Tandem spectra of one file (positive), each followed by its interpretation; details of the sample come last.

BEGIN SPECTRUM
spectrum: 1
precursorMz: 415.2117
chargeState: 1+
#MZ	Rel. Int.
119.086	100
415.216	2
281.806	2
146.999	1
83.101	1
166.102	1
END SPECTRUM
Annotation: Tentative composition C24H31O6+. Elutes at 16.0 min. Energy setting: 25.
Ranked candidates: Schizandrin, COc1cc2c(c(OC)c1OC)-c1c(cc(OC)c(OC)c1OC)CC(C)(O)C(C)C2 as [M+H-H2O]+: 0.30; Dimethyldibenzylidene sorbitol, Cc1ccc(C2OC3COC(c4ccc(C)c(C)c4)OC3C(C(O)CO)O2)cc1C as [M+H]+: 0.05; CCc1ccc(C2OC3COC(c4ccc(CC)cc4)OC3C(C(O)CO)O2)cc1 as [M+H]+: 0.03; other: 0.62
Fragment ions: 415.216 C24H31O6+ precursor; 119.086 C9H11+

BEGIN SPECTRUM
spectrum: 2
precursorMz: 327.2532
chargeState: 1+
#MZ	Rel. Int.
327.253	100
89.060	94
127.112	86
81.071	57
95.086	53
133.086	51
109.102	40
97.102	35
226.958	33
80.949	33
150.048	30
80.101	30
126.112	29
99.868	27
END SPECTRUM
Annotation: Composition C19H35O4+; not identified further. Elutes at 15.3 min. Energy setting: 25.
Fragment ions: 327.253 C19H35O4+ precursor; 127.112 C8H15O+; 109.102 C8H13+; 97.102 C7H13+; 95.086 C7H11+; 81.071 C6H9+

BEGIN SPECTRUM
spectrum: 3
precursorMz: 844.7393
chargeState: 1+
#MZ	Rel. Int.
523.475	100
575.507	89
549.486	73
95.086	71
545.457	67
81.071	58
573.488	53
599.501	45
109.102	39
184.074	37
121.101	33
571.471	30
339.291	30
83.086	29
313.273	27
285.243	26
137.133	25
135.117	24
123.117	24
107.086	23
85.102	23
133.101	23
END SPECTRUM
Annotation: [M+NH4]+ of TG 50:4, C53H94O6 (rule-based lipid annotation). Elutes at 15.8 min. Energy setting: 25.
Fragment ions: 575.507 C37H67O4+; 523.475 C33H63O4+; 339.291 C21H39O3+; 285.243 C17H33O3+; 137.133 C10H17+; 135.117 C10H15+; 133.101 C10H13+; 123.117 C9H15+; 121.101 C9H13+; 109.102 C8H13+; 107.086 C8H11+; 95.086 C7H11+; 85.102 C6H13+; 83.086 C6H11+; 81.071 C6H9+

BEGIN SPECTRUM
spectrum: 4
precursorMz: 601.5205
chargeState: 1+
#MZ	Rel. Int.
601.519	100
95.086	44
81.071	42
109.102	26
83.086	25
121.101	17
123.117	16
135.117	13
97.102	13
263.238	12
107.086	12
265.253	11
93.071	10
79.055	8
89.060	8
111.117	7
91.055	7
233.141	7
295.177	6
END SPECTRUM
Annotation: Ion C39H69O4+, likely [M+H-H2O]+ of C39H70O5; structure open. Elutes at 15.3 min. Energy setting: 25.
Fragment ions: 601.519 C39H69O4+ precursor; 265.253 C18H33O+; 263.238 C18H31O+; 135.117 C10H15+; 123.117 C9H15+; 121.101 C9H13+; 111.117 C8H15+; 109.102 C8H13+; 107.086 C8H11+; 97.102 C7H13+; 95.086 C7H11+; 93.071 C7H9+; 91.055 C7H7+; 83.086 C6H11+; 81.071 C6H9+; 79.055 C6H7+

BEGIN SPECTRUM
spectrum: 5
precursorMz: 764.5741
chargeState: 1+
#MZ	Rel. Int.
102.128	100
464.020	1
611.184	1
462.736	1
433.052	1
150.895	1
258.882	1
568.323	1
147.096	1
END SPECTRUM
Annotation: No annotation. Elutes at 15.4 min. Energy setting: 25.

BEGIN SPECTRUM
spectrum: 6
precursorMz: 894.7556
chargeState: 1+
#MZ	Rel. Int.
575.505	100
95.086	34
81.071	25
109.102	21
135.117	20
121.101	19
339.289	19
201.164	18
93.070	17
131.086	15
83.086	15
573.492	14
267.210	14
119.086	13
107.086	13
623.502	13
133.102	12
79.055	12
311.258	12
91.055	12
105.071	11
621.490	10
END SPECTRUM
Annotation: Ion C57H100NO6+, likely [M+NH4]+ of C57H96O6; structure open. Likely class: Glycerolipids. Elutes at 15.6 min. Energy setting: 25.
Fragment ions: 621.490 C41H65O4+; 575.505 C37H67O4+; 573.492 C40H63NO+•; 201.164 C15H21+; 135.117 C10H15+; 133.102 C10H13+; 131.086 C10H11+; 121.101 C9H13+; 119.086 C9H11+; 109.102 C8H13+; 107.086 C8H11+; 105.071 C8H9+; 95.086 C7H11+; 93.070 C7H9+; 91.055 C7H7+; 83.086 C6H11+; 81.071 C6H9+; 79.055 C6H7+

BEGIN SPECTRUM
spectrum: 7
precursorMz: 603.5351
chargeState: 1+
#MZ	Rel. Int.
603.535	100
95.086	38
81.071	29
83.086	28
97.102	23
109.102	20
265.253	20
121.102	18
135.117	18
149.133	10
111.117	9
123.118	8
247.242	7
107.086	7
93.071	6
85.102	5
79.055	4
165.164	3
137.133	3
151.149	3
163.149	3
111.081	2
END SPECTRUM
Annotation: Composition C39H71O4+; not identified further. Elutes at 15.9 min. Energy setting: 25.
Fragment ions: 603.535 C39H71O4+ precursor; 165.164 C12H21+; 163.149 C12H19+; 151.149 C11H19+; 149.133 C11H17+; 137.133 C10H17+; 135.117 C10H15+; 123.118 C9H15+; 121.102 C9H13+; 111.117 C8H15+; 111.081 C7H11O+; 109.102 C8H13+; 107.086 C8H11+; 97.102 C7H13+; 95.086 C7H11+; 93.071 C7H9+; 85.102 C6H13+; 83.086 C6H11+; 81.071 C6H9+; 79.055 C6H7+

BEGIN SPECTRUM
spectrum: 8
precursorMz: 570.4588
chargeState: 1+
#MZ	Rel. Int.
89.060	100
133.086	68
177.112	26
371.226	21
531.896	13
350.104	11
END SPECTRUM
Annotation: Ion C29H64NO9+, likely [M+NH4]+ of C29H60O9; structure open. Elutes at 15.3 min. Energy setting: 25.
Ranked candidates for C29H60O9 [M+NH4]+: CCCCCCCCCCCC(C)OCCOCCOCCOCCOCCOCCOCCOCCO: 0.26; CCCCCCCCCCCCCOCCOCCOCCOCCOCCOCCOCCOCCO: 0.14; CCCCCCCCCCC(CC)OCCOCCOCCOCCOCCOCCOCCOCCO (in silico): 0.04; CCCCCCC(CCCCCC)OCCOCCOCCOCCOCCOCCOCCOCCO (in silico): 0.03; other: 0.53
Fragment ions: 177.112 C8H17O4+; 133.086 C6H13O3+; 89.060 C4H9O2+

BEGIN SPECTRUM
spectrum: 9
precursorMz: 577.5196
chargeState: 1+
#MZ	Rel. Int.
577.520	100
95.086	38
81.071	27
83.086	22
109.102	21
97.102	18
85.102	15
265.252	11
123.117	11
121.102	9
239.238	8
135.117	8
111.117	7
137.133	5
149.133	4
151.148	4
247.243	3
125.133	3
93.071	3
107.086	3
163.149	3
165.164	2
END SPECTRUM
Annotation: Composition C37H69O4+; not identified further. Elutes at 16.0 min. Energy setting: 25.
Fragment ions: 577.520 C37H69O4+ precursor; 247.243 C18H31+; 239.238 C16H31O+; 165.164 C12H21+; 163.149 C12H19+; 151.148 C11H19+; 149.133 C11H17+; 137.133 C10H17+; 135.117 C10H15+; 125.133 C9H17+; 123.117 C9H15+; 121.102 C9H13+; 111.117 C8H15+; 109.102 C8H13+; 107.086 C8H11+; 97.102 C7H13+; 95.086 C7H11+; 93.071 C7H9+; 85.102 C6H13+; 83.086 C6H11+; 81.071 C6H9+

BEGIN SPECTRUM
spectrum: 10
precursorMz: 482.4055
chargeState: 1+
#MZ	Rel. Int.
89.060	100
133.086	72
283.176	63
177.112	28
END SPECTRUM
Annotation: Ion C25H56NO7+, likely [M+NH4]+ of C25H52O7; structure open. Elutes at 15.4 min. Energy setting: 25.
Ranked candidates for C25H52O7 [M+NH4]+: CCCCCCCCCCCCCOCCOCCOCCOCCOCCOCCO: 0.28; CCCCCCCCCCCC(C)OCCOCCOCCOCCOCCOCCO (in silico): 0.06; other: 0.66
Fragment ions: 283.176 C12H27O7+

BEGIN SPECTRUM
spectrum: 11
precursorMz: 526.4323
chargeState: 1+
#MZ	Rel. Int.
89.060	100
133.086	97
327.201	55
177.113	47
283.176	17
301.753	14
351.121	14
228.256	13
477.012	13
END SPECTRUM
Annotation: Ion C27H60NO8+, likely [M+NH4]+ of C27H56O8; structure open. Elutes at 15.3 min. Energy setting: 25.
Ranked candidates for C27H56O8 [M+NH4]+: CCCCCCCCCCCCCOCCOCCOCCOCCOCCOCCOCCO: 0.19; CCCCCCCCCCCC(C)OCCOCCOCCOCCOCCOCCOCCO (in silico): 0.10; other: 0.71
Fragment ions: 283.176 C12H27O7+

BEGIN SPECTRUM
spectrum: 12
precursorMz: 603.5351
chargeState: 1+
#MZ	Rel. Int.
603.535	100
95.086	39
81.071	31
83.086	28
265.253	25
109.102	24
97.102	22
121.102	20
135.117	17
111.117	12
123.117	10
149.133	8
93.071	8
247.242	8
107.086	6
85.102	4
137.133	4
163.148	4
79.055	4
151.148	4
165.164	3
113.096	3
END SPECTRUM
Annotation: Composition C39H71O4+; not identified further. Elutes at 16.1 min. Energy setting: 25.
Fragment ions: 603.535 C39H71O4+ precursor; 165.164 C12H21+; 163.148 C12H19+; 151.148 C11H19+; 149.133 C11H17+; 137.133 C10H17+; 135.117 C10H15+; 123.117 C9H15+; 121.102 C9H13+; 113.096 C7H13O+; 111.117 C8H15+; 109.102 C8H13+; 107.086 C8H11+; 97.102 C7H13+; 95.086 C7H11+; 93.071 C7H9+; 85.102 C6H13+; 83.086 C6H11+; 81.071 C6H9+; 79.055 C6H7+

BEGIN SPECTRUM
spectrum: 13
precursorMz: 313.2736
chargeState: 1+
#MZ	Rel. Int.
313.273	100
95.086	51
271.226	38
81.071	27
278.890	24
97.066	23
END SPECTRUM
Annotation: Composition C19H37O3+; not identified further. Elutes at 15.6 min. Energy setting: 25.
Fragment ions: 313.273 C19H37O3+ precursor; 97.066 C6H9O+; 95.086 C7H11+; 81.071 C6H9+

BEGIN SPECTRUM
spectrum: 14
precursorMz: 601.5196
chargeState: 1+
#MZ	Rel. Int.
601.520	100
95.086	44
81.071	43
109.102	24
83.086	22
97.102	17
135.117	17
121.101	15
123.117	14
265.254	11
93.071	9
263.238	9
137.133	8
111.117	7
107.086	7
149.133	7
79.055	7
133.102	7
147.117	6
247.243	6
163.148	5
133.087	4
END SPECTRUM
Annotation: Composition C39H69O4+; not identified further. Elutes at 15.7 min. Energy setting: 25.
Fragment ions: 601.520 C39H69O4+ precursor; 265.254 C18H33O+; 263.238 C18H31O+; 247.243 C18H31+; 163.148 C12H19+; 149.133 C11H17+; 147.117 C11H15+; 137.133 C10H17+; 135.117 C10H15+; 133.102 C10H13+; 123.117 C9H15+; 121.101 C9H13+; 111.117 C8H15+; 109.102 C8H13+; 107.086 C8H11+; 97.102 C7H13+; 95.086 C7H11+; 93.071 C7H9+; 83.086 C6H11+; 81.071 C6H9+; 79.055 C6H7+

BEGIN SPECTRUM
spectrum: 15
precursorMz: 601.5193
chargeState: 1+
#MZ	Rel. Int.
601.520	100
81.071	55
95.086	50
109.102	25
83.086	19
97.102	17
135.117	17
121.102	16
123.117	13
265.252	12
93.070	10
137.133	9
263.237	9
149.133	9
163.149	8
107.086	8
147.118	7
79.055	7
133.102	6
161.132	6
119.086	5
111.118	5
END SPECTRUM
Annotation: Composition C39H69O4+; not identified further. Elutes at 16.0 min. Energy setting: 25.
Fragment ions: 601.520 C39H69O4+ precursor; 163.149 C12H19+; 161.132 C12H17+; 149.133 C11H17+; 147.118 C11H15+; 137.133 C10H17+; 135.117 C10H15+; 133.102 C10H13+; 123.117 C9H15+; 121.102 C9H13+; 119.086 C9H11+; 111.118 C8H15+; 109.102 C8H13+; 107.086 C8H11+; 97.102 C7H13+; 95.086 C7H11+; 93.070 C7H9+; 83.086 C6H11+; 81.071 C6H9+; 79.055 C6H7+

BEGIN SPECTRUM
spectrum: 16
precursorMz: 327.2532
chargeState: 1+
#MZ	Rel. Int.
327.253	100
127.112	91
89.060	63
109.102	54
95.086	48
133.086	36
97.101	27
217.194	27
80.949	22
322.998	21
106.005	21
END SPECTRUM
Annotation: Composition C19H35O4+; not identified further. Elutes at 15.2 min. Energy setting: 25.
Fragment ions: 327.253 C19H35O4+ precursor; 127.112 C8H15O+; 109.102 C8H13+; 97.101 C7H13+; 95.086 C7H11+

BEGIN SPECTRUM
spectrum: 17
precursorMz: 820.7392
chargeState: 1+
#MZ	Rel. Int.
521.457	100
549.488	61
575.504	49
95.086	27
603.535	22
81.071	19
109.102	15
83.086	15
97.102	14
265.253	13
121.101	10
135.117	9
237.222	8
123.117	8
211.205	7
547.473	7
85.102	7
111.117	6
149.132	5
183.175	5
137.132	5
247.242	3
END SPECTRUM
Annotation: triacylglycerol; TG 48:2; C51H94O6; [M+NH4]+. Elutes at 15.9 min. Energy setting: 25.
Fragment ions: 237.222 C16H29O+; 183.175 C12H23O+; 149.132 C11H17+; 137.132 C10H17+; 135.117 C10H15+; 123.117 C9H15+; 121.101 C9H13+; 111.117 C8H15+; 109.102 C8H13+; 97.102 C7H13+; 95.086 C7H11+; 85.102 C6H13+; 83.086 C6H11+; 81.071 C6H9+

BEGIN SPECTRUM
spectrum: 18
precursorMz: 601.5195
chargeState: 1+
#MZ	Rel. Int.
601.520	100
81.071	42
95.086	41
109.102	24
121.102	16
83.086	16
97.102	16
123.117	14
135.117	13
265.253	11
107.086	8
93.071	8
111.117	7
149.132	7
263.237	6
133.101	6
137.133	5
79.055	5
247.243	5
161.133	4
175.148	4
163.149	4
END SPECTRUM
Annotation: Composition C39H69O4+; not identified further. Elutes at 15.6 min. Energy setting: 25.
Fragment ions: 601.520 C39H69O4+ precursor; 265.253 C18H33O+; 263.237 C18H31O+; 247.243 C18H31+; 175.148 C13H19+; 163.149 C12H19+; 161.133 C12H17+; 149.132 C11H17+; 137.133 C10H17+; 135.117 C10H15+; 133.101 C10H13+; 123.117 C9H15+; 121.102 C9H13+; 111.117 C8H15+; 109.102 C8H13+; 107.086 C8H11+; 97.102 C7H13+; 95.086 C7H11+; 93.071 C7H9+; 83.086 C6H11+; 81.071 C6H9+; 79.055 C6H7+

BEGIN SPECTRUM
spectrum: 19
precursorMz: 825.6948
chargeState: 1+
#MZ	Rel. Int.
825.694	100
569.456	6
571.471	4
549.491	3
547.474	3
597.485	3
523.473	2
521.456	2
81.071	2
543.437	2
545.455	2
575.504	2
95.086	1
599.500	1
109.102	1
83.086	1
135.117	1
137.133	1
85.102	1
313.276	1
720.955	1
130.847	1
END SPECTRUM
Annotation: Ion C51H94NaO6+, likely [M+Na]+ of C51H94O6; structure open. Likely class: Glycerolipids. Elutes at 16.0 min. Energy setting: 25.
Fragment ions: 825.694 C51H94NaO6+ precursor; 575.504 C35H68NaO4+; 571.471 C35H64NaO4+; 569.456 C35H62NaO4+; 549.491 C35H65O4+; 547.474 C35H63O4+; 545.455 C33H62NaO4+; 523.473 C31H64NaO4+; 521.456 C31H62NaO4+; 313.276 C19H37O3+; 137.133 C10H17+; 135.117 C10H15+; 109.102 C8H13+; 95.086 C7H11+; 85.102 C6H13+; 83.086 C6H11+; 81.071 C6H9+

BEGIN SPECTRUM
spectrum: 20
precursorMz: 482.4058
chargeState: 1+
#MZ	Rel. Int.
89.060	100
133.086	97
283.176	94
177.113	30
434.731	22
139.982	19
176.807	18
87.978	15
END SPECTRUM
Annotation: Ion C25H56NO7+, likely [M+NH4]+ of C25H52O7; structure open. Elutes at 15.2 min. Energy setting: 25.
Ranked candidates for C25H52O7 [M+NH4]+: CCCCCCCCCCCCCOCCOCCOCCOCCOCCOCCO: 0.28; CCCCCCCCCCCC(C)OCCOCCOCCOCCOCCOCCO (in silico): 0.06; other: 0.66
Fragment ions: 283.176 C12H27O7+

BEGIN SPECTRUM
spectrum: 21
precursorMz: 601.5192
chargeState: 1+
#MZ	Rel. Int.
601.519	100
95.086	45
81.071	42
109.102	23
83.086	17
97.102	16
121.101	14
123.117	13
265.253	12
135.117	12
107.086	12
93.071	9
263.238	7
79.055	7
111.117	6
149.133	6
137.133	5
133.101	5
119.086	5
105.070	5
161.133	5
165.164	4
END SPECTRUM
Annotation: Composition C39H69O4+; not identified further. Elutes at 15.5 min. Energy setting: 25.
Fragment ions: 601.519 C39H69O4+ precursor; 265.253 C18H33O+; 263.238 C18H31O+; 165.164 C12H21+; 161.133 C12H17+; 149.133 C11H17+; 137.133 C10H17+; 135.117 C10H15+; 133.101 C10H13+; 123.117 C9H15+; 121.101 C9H13+; 119.086 C9H11+; 111.117 C8H15+; 109.102 C8H13+; 107.086 C8H11+; 105.070 C8H9+; 97.102 C7H13+; 95.086 C7H11+; 93.071 C7H9+; 83.086 C6H11+; 81.071 C6H9+; 79.055 C6H7+

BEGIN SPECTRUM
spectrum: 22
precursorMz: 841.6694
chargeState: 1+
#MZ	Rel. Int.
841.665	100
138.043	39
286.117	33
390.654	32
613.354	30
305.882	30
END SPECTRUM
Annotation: Unassigned. Elutes at 16.0 min. Energy setting: 25.

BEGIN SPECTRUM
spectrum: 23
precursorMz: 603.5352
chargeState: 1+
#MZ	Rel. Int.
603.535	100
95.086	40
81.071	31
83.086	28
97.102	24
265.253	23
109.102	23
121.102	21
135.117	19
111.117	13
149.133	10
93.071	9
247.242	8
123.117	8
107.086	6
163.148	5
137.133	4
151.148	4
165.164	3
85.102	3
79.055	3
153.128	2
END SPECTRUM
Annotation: Composition C39H71O4+; not identified further. Likely class: Glycerolipids. Elutes at 15.8 min. Energy setting: 25.
Fragment ions: 603.535 C39H71O4+ precursor; 247.242 C18H31+; 165.164 C12H21+; 163.148 C12H19+; 153.128 C10H17O+; 151.148 C11H19+; 149.133 C11H17+; 137.133 C10H17+; 135.117 C10H15+; 123.117 C9H15+; 121.102 C9H13+; 111.117 C8H15+; 109.102 C8H13+; 107.086 C8H11+; 97.102 C7H13+; 95.086 C7H11+; 93.071 C7H9+; 85.102 C6H13+; 83.086 C6H11+; 81.071 C6H9+; 79.055 C6H7+

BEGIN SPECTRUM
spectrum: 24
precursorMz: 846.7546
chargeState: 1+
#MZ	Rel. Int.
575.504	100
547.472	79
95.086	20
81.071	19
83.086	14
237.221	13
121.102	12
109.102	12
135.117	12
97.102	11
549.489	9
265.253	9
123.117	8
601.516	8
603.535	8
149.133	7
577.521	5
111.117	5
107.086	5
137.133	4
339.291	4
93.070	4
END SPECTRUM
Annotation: Lipid: TG 50:3 (C53H96O6, [M+NH4]+). Only the total of carbons and double bonds is known. Elutes at 15.9 min. Energy setting: 25.
Fragment ions: 577.521 C37H69O4+; 149.133 C11H17+; 137.133 C10H17+; 135.117 C10H15+; 123.117 C9H15+; 121.102 C9H13+; 111.117 C8H15+; 109.102 C8H13+; 107.086 C8H11+; 97.102 C7H13+; 95.086 C7H11+; 83.086 C6H11+; 81.071 C6H9+

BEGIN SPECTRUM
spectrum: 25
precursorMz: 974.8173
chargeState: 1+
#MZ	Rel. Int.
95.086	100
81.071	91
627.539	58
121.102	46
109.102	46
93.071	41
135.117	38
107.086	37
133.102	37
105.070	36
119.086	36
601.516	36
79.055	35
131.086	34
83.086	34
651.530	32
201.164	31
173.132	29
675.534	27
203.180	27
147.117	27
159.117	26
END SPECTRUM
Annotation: triacylglycerol; TG 60:9; C63H104O6; [M+NH4]+. Only the total of carbons and double bonds is known. Elutes at 16.0 min. Energy setting: 25.
Fragment ions: 627.539 C41H71O4+; 203.180 C15H23+; 201.164 C15H21+; 159.117 C12H15+; 147.117 C11H15+; 135.117 C10H15+; 133.102 C10H13+; 131.086 C10H11+; 121.102 C9H13+; 119.086 C9H11+; 109.102 C8H13+; 107.086 C8H11+; 105.070 C8H9+; 95.086 C7H11+; 93.071 C7H9+; 83.086 C6H11+; 81.071 C6H9+; 79.055 C6H7+

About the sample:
Organism: Homo sapiens
Instrument: Thermo Q Exactive Orbitrap
Run details: medium: DMEM with 10% fetal bovine serum; extract: methanol-chloroform lipid extraction; method: positive ion mode; material: renal cancer cells; strain: RCC4; genotype: STBD1 knockdown (shSTBD1)
Dataset: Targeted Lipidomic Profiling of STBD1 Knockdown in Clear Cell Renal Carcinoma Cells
